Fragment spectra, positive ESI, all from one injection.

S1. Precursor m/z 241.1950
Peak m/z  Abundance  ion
57.070  38  C4H9+
67.055  18  C5H7+
69.070  28  C5H9+
71.086  21  C5H11+
79.054  22  C6H7+
81.070  34  C6H9+
91.054  18  C7H7+
95.085  16  C7H11+
105.070  30  C8H9+
107.085  17  C8H11+
117.070  116  C9H9+
119.085  16  C9H11+
121.101  17
129.070  115  C10H9+
131.085  126  C10H11+
143.086  156  C11H11+ loss of C7H14
145.101  29  C11H13+ loss of C7H12
147.117  66  C11H15+ loss of C7H10
157.101  114  C12H13+ loss of C6H12
159.117  60  C12H15+ loss of C6H10
161.132  41  C12H17+ loss of C6H8
171.117  248  C13H15+ loss of C5H10
173.132  316  C13H17+ loss of C5H8
185.132  288  C14H17+ loss of C4H8
187.148  22  C14H19+ loss of C4H6
199.148  271  C15H19+ loss of C3H6
213.163  27  C16H21+ loss of C2H4
241.195  1000  C18H25+ (precursor)
ID: Ion formula C18H25+; adduct and structure open. Confidence 0.99. tR 5.7 min.

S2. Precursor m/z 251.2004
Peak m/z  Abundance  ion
57.070  190  C4H9+
67.055  708  C5H7+
69.070  306  C5H9+
71.086  142  C5H11+
79.054  229  C6H7+
81.070  1000  C6H9+
83.086  144  C6H11+
93.070  347  C7H9+
95.049  131  C6H7O+
95.085  933  C7H11+
107.085  338  C8H11+
109.101  543  C8H13+
119.085  151  C9H11+
121.101  411
123.117  382  C9H15+
131.085  148  C10H11+
133.101  138  C10H13+
135.080  366  C9H11O+
135.117  363
137.133  187  C10H17+
149.096  162  C10H13O+
149.133  151  C11H17+
159.117  157
173.133  127  C13H17+ loss of C3H10O2
191.179  137  C14H23+ loss of C2H4O2
215.179  232  C16H23+ loss of 2 H2O
233.190  274  C16H25O+ loss of H2O
251.201  649  C16H27O2+ (precursor)
ID: Ion formula C16H27O2+; adduct and structure open. Confidence 1.00. tR 5.7 min.

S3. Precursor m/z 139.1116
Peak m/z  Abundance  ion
55.018  61  C3H3O+ loss of C6H12
55.055  320  C4H7+ loss of C5H8O
56.965  179
57.034  122  C3H5O+ loss of C6H10
67.055  135  C5H7+ loss of C4H8O
69.034  84  C4H5O+ loss of C5H10
69.070  177  C5H9+ loss of C4H6O
71.049  91  C4H7O+ loss of C5H8
71.086  48  C5H11+ loss of C4H4O
74.097  46
79.054  311  C6H7+ loss of C3H8O
81.070  107  C6H9+ loss of C3H6O
83.049  1000  C5H7O+ loss of C4H8
83.086  59  C6H11+ loss of C3H4O
91.054  40
93.070  347  C7H9+ loss of C2H6O
95.049  32
95.085  145  C7H11+ loss of C2H4O
97.065  150  C6H9O+ loss of C3H6
98.984  78
113.964  34
121.101  111
139.112  457  C9H15O+ (precursor)
ID: Ion formula C9H15O+; adduct and structure open. Possibly formed in the source. Confidence 1.00. tR 5.7 min.

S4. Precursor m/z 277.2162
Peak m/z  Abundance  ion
55.055  94  C4H7+
67.055  224  C5H7+
69.070  136  C5H9+
71.086  57  C5H11+
79.054  231  C6H7+
81.070  283  C6H9+
83.086  89  C6H11+
91.054  109  C7H7+
93.070  468  C7H9+
95.049  54  C6H7O+
95.085  199  C7H11+
105.070  122  C8H9+
107.085  312  C8H11+
109.101  135  C8H13+
111.080  62  C7H11O+
119.085  132  C9H11+
121.101  225
133.101  127  C10H13+
135.117  258
145.101  56  C11H13+
147.117  136  C11H15+
149.132  186  C11H17+
161.132  108  C12H17+
163.148  81  C12H19+
171.117  55
175.148  56  C13H19+
259.206  99  C18H27O+ loss of H2O
277.216  1000  C18H29O2+ (precursor)
ID: Ion formula C18H29O2+; adduct and structure open. Confidence 1.00. tR 5.6 min.

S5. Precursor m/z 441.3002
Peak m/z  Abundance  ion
81.070  76  C6H9+
93.070  62  C7H9+
95.086  145  C7H11+
98.984  43
105.070  55  C8H9+
107.086  97  C8H11+
109.101  99  C8H13+
119.086  76  C9H11+
121.101  97
123.117  47  C9H15+
133.101  57  C10H13+
135.117  59
145.101  33  C11H13+
147.117  102  C11H15+
149.132  45  C11H17+
155.011  56
159.117  49  C12H15+
161.132  49  C12H17+
165.091  63  C10H13O2+
175.148  34  C13H19+
187.112  141  C13H15O+
189.127  142  C13H17O+
189.164  35  C14H21+
201.127  183  C14H17O+
203.179  51  C15H23+
233.117  369  C14H17O3+
247.133  68  C15H19O3+
441.299  1000  C28H41O4+ (precursor)
ID: Ion formula C28H41O4+; adduct and structure open. Confidence 0.98. tR 5.6 min.

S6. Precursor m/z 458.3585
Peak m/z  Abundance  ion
70.065  367  C4H8N+
115.087  1000  C5H11N2O+
116.071  414  C5H10NO2+
127.086  71  C6H11N2O+
133.097  276  C5H13N2O2+
172.108  153  C7H14N3O2+
190.118  42  C7H16N3O3+
458.360  206  C24H48N3O5+ (precursor)
ID: Ion formula C24H48N3O5+; adduct and structure open. Confidence 1.00. tR 5.7 min.

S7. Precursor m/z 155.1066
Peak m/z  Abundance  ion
55.055  129  C4H7+
57.034  39
59.050  51  C3H7O+ loss of C6H8O
67.055  1000  C5H7+ loss of C4H8O2
71.049  36
81.070  145  C6H9+ loss of C3H6O2
83.086  73  C6H11+ loss of C3H4O2
91.054  64  C7H7+ loss of C2H8O2
93.070  36
95.049  34
95.085  73  C7H11+ loss of C2H4O2
109.101  308  C8H13+ loss of CH2O2
111.080  56  C7H11O+ loss of C2H4O
113.964  35
119.085  33
ID: Ion C9H15O2+, likely [M+H]+ of C9H14O2; structure open. Confidence 0.92. tR 5.6 min.

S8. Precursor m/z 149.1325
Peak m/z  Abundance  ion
55.055  31  C4H7+ loss of C7H10
67.055  173  C5H7+ loss of C6H10
69.070  84  C5H9+ loss of C6H8
79.054  155  C6H7+ loss of C5H10
81.070  424  C6H9+ loss of C5H8
83.086  35  C6H11+ loss of C5H6
91.054  32  C7H7+ loss of C4H10
93.070  434  C7H9+ loss of C4H8
95.086  59  C7H11+ loss of C4H6
105.070  14
107.085  415  C8H11+ loss of C3H6
121.101  178
149.132  1000  C11H17+ (precursor)
ID: Ion formula C11H17+; adduct and structure open. Confidence 1.00. tR 5.5 min.

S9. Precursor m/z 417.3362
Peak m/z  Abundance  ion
69.070  53  C5H9+
81.070  197  C6H9+
95.085  80  C7H11+
99.080  161  C6H11O+
107.085  68  C8H11+
109.101  117  C8H13+
119.085  762  C9H11+
120.089  501
121.092  120
121.101  56
123.117  46  C9H15+
127.112  96  C8H15O+
145.101  63  C11H13+
147.117  70  C11H15+
149.132  75  C11H17+
159.117  66  C12H15+
161.132  57  C12H17+
173.132  45  C13H17+
175.148  51  C13H19+
215.180  126  C16H23+
253.195  104
255.210  159  C19H27+
271.206  121  C19H27O+
273.221  57  C19H29O+
283.241  87  C21H31+
363.304  53  C27H39+ loss of 3 H2O
381.314  56  C27H41O+ loss of 2 H2O
417.336  1000  C27H45O3+ (precursor)
ID: Ion formula C27H45O3+; adduct and structure open. Confidence 0.99. tR 5.5 min.

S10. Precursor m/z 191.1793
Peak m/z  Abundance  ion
55.055  76  C4H7+
57.070  33  C4H9+
67.055  125  C5H7+
69.070  105  C5H9+
71.086  21
79.054  164  C6H7+
81.070  233  C6H9+
83.086  80  C6H11+
91.054  21
93.070  371  C7H9+ loss of C7H14
95.085  322  C7H11+ loss of C7H12
97.101  65  C7H13+ loss of C7H10
107.085  425  C8H11+ loss of C6H12
109.101  293  C8H13+ loss of C6H10
111.117  21
121.101  614
123.117  92  C9H15+ loss of C5H8
135.117  663
149.132  275  C11H17+ loss of C3H6
163.148  43  C12H19+ loss of C2H4
191.179  1000  C14H23+ (precursor)
ID: Ion formula C14H23+; adduct and structure open. Confidence 1.00. tR 5.7 min.

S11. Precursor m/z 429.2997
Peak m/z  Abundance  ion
81.070  66  C6H9+
95.085  80  C7H11+
105.070  117  C8H9+
107.085  70  C8H11+
109.101  40  C8H13+
111.117  48  C8H15+
119.085  71  C9H11+
121.065  163  C8H9O+
121.101  59
125.096  40  C8H13O+
133.101  85  C10H13+
135.117  45
145.101  41  C11H13+
147.117  52  C11H15+
149.096  140  C10H13O+
153.091  52  C9H13O2+
159.117  70  C12H15+
173.132  45  C13H17+
179.106  52  C11H15O2+
195.101  1000  C11H15O3+
197.117  41  C11H17O3+
213.164  41  C16H21+
215.179  799  C16H23+
253.195  106  C19H25+
393.278  67  C27H37O2+ loss of 2 H2O
401.305  60  C26H41O3+ loss of CO
411.288  186  C27H39O3+ loss of H2O
429.296  117  C27H41O4+ (precursor)
ID: Ion formula C27H41O4+; adduct and structure open. Confidence 0.99. tR 5.7 min.

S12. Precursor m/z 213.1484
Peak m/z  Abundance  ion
55.055  115  C4H7+
57.034  98  C3H5O+
67.055  665  C5H7+
69.070  294  C5H9+
71.049  97  C4H7O+
79.054  243  C6H7+
81.070  1000  C6H9+
83.049  97  C5H7O+
83.086  324  C6H11+
91.054  138  C7H7+
93.070  779  C7H9+
95.085  266  C7H11+
97.065  206  C6H9O+
105.070  100  C8H9+
107.085  423  C8H11+
111.080  147  C7H11O+
117.070  126  C9H9+ loss of C3H12O3
121.101  236
131.085  174  C10H11+ loss of C2H10O3
133.101  162  C10H13+ loss of C2H8O3
135.117  267
143.085  114  C11H11+ loss of CH10O3
149.133  801  C11H17+ loss of CH2O2 + H2O
157.101  244
159.117  243  C12H15+ loss of 3 H2O
171.117  181
177.127  139  C12H17O+ loss of 2 H2O
195.138  128  C12H19O2+ loss of H2O
ID: Ion formula C12H21O3+; adduct and structure open. Confidence 1.00. tR 5.7 min.

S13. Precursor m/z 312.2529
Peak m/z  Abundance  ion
55.055  66  C4H7+
67.055  152  C5H7+
69.070  97  C5H9+
71.086  78  C5H11+
79.054  83  C6H7+
81.070  195  C6H9+
83.086  106  C6H11+
93.070  144  C7H9+
95.085  124  C7H11+
97.101  88  C7H13+
99.080  74  C6H11O+
100.112  65  C6H14N+
107.085  97  C8H11+
109.101  98  C8H13+
119.085  62  C9H11+
121.101  68
125.096  84  C8H13O+
133.101  67  C10H13+
135.117  61
139.112  73  C9H15O+
140.143  81  C9H18N+
189.112  61
274.216  77
276.232  100  C18H30NO+ loss of 2 H2O
277.217  126  C18H29O2+ loss of H2O + NH3
292.227  207
294.243  1000  C18H32NO2+ loss of H2O
312.253  247  C18H34NO3+ (precursor)
ID: Ion formula C18H34NO3+; adduct and structure open. Confidence 0.97. tR 5.6 min.

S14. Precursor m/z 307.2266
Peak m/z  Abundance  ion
55.055  198  C4H7+
67.055  275  C5H7+
69.070  180  C5H9+
71.086  219  C5H11+
79.054  187  C6H7+
81.070  333  C6H9+
83.086  193  C6H11+
93.070  267  C7H9+
95.085  441  C7H11+
97.101  273  C7H13+
99.080  231  C6H11O+
105.070  195  C8H9+
107.085  548  C8H11+
109.101  227  C8H13+
119.085  196  C9H11+
121.101  184
125.096  347  C8H13O+
133.101  226  C10H13+
135.117  224
145.101  181  C11H13+
147.117  161  C11H15+
149.096  523  C10H13O+
159.117  288  C12H15+
177.127  190  C12H17O+
203.127  289
257.190  152  C18H25O+ loss of CH6O2
275.200  1000  C18H27O2+ loss of CH4O
307.226  745  C19H31O3+ (precursor)
ID: Ion formula C19H31O3+; adduct and structure open. Confidence 1.00. tR 5.7 min.
Chance of each structure for C19H30O3 [M+H]+: CCC=CCC1C(=O)C=CC1CCCCCCCC(=O)OC 0.10 | not listed 0.90

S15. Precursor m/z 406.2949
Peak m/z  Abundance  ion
67.055  67  C5H7+
69.070  62  C5H9+
81.070  169  C6H9+
83.086  141  C6H11+
93.070  112  C7H9+
95.085  224  C7H11+
107.085  132  C8H11+
109.101  142  C8H13+
119.086  123  C9H11+
121.101  89
133.101  113  C10H13+
135.117  93
137.095  64  C9H13O+
139.039  184  C7H7O3+
147.117  69  C11H15+
157.100  82  C12H13+
197.133  65  C15H17+
211.146  62
229.158  80  C16H21O+
245.154  71  C16H21O2+
250.252  112
277.197  67
293.190  90  C21H25O+
325.252  64  C23H33O+ loss of CH7NO3
335.237  401  C24H31O+ loss of H9NO3
353.247  727  C24H33O2+ loss of 2 H2O + NH3
371.258  756  C24H35O3+ loss of H2O + NH3
406.295  1000  C24H40NO4+ (precursor)
ID: Ion formula C24H40NO4+; adduct and structure open. Likely class: Steroids and steroid derivatives. Confidence 1.00. tR 5.6 min.

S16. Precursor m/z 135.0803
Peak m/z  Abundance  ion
79.054  55  C6H7+ loss of C3H4O
91.054  120  C7H7+ loss of C2H4O
93.070  41  C7H9+ loss of C2H2O
105.070  108  C8H9+ loss of CH2O
107.085  1000  C8H11+ loss of CO
109.065  75  C7H9O+ loss of C2H2
119.060  31
135.080  118  C9H11O+ (precursor)
ID: Ion formula C9H11O+; adduct and structure open. Likely class: Benzene and substituted derivatives. Confidence 1.00. tR 5.6 min.

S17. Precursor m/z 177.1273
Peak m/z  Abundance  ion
55.018  17  C3H3O+
67.055  87  C5H7+
69.070  27  C5H9+
79.054  106  C6H7+ loss of C6H10O
81.034  29  C5H5O+ loss of C7H12
81.070  149  C6H9+ loss of C6H8O
83.086  30  C6H11+ loss of C6H6O
91.054  76  C7H7+ loss of C5H10O
93.070  223  C7H9+ loss of C5H8O
95.049  48  C6H7O+ loss of C6H10
95.086  59  C7H11+ loss of C5H6O
97.065  43  C6H9O+ loss of C6H8
105.070  55  C8H9+ loss of C4H8O
107.049  20  C7H7O+ loss of C5H10
107.085  94  C8H11+ loss of C4H6O
109.065  26  C7H9O+ loss of C5H8
117.070  91  C9H9+ loss of C3H8O
119.085  28  C9H11+ loss of C3H6O
121.065  21  C8H9O+ loss of C4H8
121.101  75
131.085  97  C10H11+ loss of C2H6O
133.101  165  C10H13+ loss of C2H4O
135.080  47  C9H11O+ loss of C3H6
135.117  60
149.096  18  C10H13O+ loss of C2H4
149.132  120  C11H17+ loss of CO
159.117  266  C12H15+ loss of H2O
177.127  1000  C12H17O+ (precursor)
ID: Ion formula C12H17O+; adduct and structure open. Confidence 1.00. tR 5.7 min.

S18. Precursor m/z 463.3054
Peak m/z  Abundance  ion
99.044  38
107.086  34
143.085  31
145.101  82  C11H13+
147.117  55  C11H15+
159.117  75  C12H15+
161.132  42  C12H17+
171.117  30
173.133  39
253.195  405  C19H25+
255.210  41  C19H27+
271.206  1000  C19H27O+
273.221  78  C19H29O+
289.216  228  C19H29O2+
463.303  94  C27H43O6+ (precursor)
ID: Ion formula C27H43O6+; adduct and structure open. Confidence 0.99. tR 5.6 min.

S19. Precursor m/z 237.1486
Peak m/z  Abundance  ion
55.055  115  C4H7+
57.070  257  C4H9+
67.055  187  C5H7+
69.070  134  C5H9+
79.054  396  C6H7+
81.034  178  C5H5O+
81.070  126  C6H9+
83.049  62  C5H7O+
83.086  70  C6H11+
85.101  932  C6H13+
91.054  80  C7H7+
93.070  155  C7H9+
95.013  58  C5H3O2+
95.049  181  C6H7O+
95.086  190  C7H11+
105.070  64  C8H9+
107.049  406  C7H7O+
107.086  87  C8H11+
109.101  138  C8H13+
113.096  1000  C7H13O+
117.070  59  C9H9+
121.065  145  C8H9O+
123.044  91  C7H7O2+
135.044  98  C8H7O2+
151.112  86  C10H15O+ loss of C4H6O2
191.143  453  C13H19O+ loss of CH2O2
219.138  145  C14H19O2+ loss of H2O
237.147  211  C14H21O3+ (precursor)
ID: Ion formula C14H21O3+; adduct and structure open. Confidence 0.99. tR 5.6 min.

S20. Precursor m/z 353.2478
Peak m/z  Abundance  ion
81.070  67  C6H9+
95.085  70  C7H11+
107.086  82  C8H11+
109.101  60  C8H13+
119.085  114  C9H11+
143.085  62  C11H11+
145.101  112  C11H13+
147.117  114  C11H15+
157.101  64  C12H13+
159.117  62  C12H15+
169.101  66  C13H13+
171.117  62  C13H15+
183.117  73  C14H15+
185.132  57  C14H17+
197.132  71  C15H17+
199.148  131  C15H19+
209.133  59  C16H17+
211.148  168  C16H19+
213.163  59  C16H21+
225.164  63  C17H21+
229.159  94  C16H21O+
243.138  56  C16H19O2+
271.170  65  C18H23O2+ loss of C6H10
277.195  57  C21H25+ loss of C3H8O2
307.242  143  C23H31+ loss of CH2O2
317.226  91  C24H29+ loss of 2 H2O
335.237  392  C24H31O+ loss of H2O
353.248  1000  C24H33O2+ (precursor)
ID: Ion formula C24H33O2+; adduct and structure open. Confidence 1.00. tR 5.5 min.

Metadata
Source given for the study: environmental samples
Mass spectrometer: Q Exactive
Method: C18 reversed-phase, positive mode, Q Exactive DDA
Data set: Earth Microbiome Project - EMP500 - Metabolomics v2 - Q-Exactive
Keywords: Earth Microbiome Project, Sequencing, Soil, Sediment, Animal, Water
